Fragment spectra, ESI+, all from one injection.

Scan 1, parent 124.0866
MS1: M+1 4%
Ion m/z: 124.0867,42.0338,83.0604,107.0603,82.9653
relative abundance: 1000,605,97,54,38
Ion C6H10N3+, likely [M+H]+ of C6H9N3; structure open. Eluted at 2.4 min. Collision energy 50.
Peak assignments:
  124.0867 = C6H10N3+ (precursor)
  107.0603 = C6H7N2+ (NH3 lost)
  83.0604 = C4H7N2+ (C2H3N lost)
  42.0338 = C2H4N+ (C4H6N2 lost)
Structure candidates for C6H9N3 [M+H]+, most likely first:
  0.08 2,4,6-trimethyl-1,3,5-triazine, Cc1nc(C)nc(C)n1
  0.08 Cyanomethine, Cc1cc(N)nc(C)n1
  0.03 2,5-dimethylpyrimidin-4-amine, Cc1ncc(C)c(N)n1
  0.81 none of these

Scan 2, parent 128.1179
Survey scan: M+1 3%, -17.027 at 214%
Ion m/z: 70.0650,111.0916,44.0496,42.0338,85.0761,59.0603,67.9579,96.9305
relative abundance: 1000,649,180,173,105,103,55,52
Ion C6H14N3+, likely [M+H]+ of C6H13N3; structure open. Eluted at 2.4 min. Collision energy 50.
Peak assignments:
  111.0916 = C6H11N2+ (NH3 lost)
  85.0761 = C4H9N2+ (C2H5N lost)
  70.0650 = C4H8N+ (C2H6N2 lost)
  59.0603 = C2H7N2+ (C4H7N lost)
  44.0496 = C2H6N+ (C4H8N2 lost)
  42.0338 = C2H4N+ (C4H10N2 lost)

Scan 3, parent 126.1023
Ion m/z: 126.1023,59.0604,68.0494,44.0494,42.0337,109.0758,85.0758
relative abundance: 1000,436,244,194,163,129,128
Ion C6H12N3+, likely [M+H]+ of C6H11N3; structure open. Eluted at 2.7 min. Collision energy 50.
Peak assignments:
  126.1023 = C6H12N3+ (precursor)
  109.0758 = C6H9N2+ (NH3 lost)
  85.0758 = C4H9N2+ (C2H3N lost)
  68.0494 = C4H6N+ (C2H6N2 lost)
  59.0604 = C2H7N2+ (C4H5N lost)
  44.0494 = C2H6N+ (C4H6N2 lost)
  42.0337 = C2H4N+ (C4H8N2 lost)

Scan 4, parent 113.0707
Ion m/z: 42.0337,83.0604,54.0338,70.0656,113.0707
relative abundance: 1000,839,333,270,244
Composition C5H9N2O+; not identified further. Likely class: Azoles. Eluted at 2.8 min. Collision energy 50.
Peak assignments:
  113.0707 = C5H9N2O+ (precursor)
  83.0604 = C4H7N2+ (CH2O lost)
  70.0656 = C4H8N+ (HNCO lost)
  54.0338 = C3H4N+ (C2H5NO lost)
  42.0337 = C2H4N+ (C3H5NO lost)

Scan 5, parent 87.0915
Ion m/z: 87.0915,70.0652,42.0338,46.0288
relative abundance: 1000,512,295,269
Ion C4H11N2+, likely [M+H]+ of C4H10N2; structure open. Eluted at 3.0 min. Collision energy 50.
Peak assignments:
  87.0915 = C4H11N2+ (precursor)
  70.0652 = C4H8N+ (NH3 lost)
  42.0338 = C2H4N+ (C2H7N lost)
Structure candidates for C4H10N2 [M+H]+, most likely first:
  0.08 N'-ethylethene-1,2-diamine, CCNC=CN
  0.08 Piperazine, C1CNCCN1
  0.04 N'-ethylethanimidamide, CCN=C(C)N
  0.80 none of these

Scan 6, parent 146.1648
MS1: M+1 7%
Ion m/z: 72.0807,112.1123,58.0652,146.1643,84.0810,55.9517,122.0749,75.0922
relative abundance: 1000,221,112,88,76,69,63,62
Ion C7H20N3+, likely [M+H]+ of C7H19N3; structure open. Eluted at 8.5 min. Collision energy 50.
Peak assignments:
  146.1643 = C7H20N3+ (precursor)
  75.0922 = C3H11N2+ (C4H9N lost)
  72.0807 = C4H10N+ (C3H10N2 lost)
  58.0652 = C3H8N+ (C4H12N2 lost)
Structure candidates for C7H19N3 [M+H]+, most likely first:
  0.30 spermidine, NCCCCNCCCN
  0.70 none of these

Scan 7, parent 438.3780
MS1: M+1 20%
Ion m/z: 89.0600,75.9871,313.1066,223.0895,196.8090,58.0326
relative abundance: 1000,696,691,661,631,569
Not annotated. Eluted at 8.8 min. Collision energy 50.

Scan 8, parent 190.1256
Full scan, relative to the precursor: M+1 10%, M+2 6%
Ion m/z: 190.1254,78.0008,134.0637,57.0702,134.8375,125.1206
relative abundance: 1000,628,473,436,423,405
Composition C9H20NOS+; not identified further. Eluted at 13.7 min. Collision energy 50.
Peak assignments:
  190.1254 = C9H20NOS+ (precursor)
  134.0637 = C5H12NOS+ (C4H8 lost)
  78.0008 = CH4NOS+
  57.0702 = C4H9+

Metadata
Instrument: Thermo Orbitrap Exploris 240
This injection: run type: blank
Dataset: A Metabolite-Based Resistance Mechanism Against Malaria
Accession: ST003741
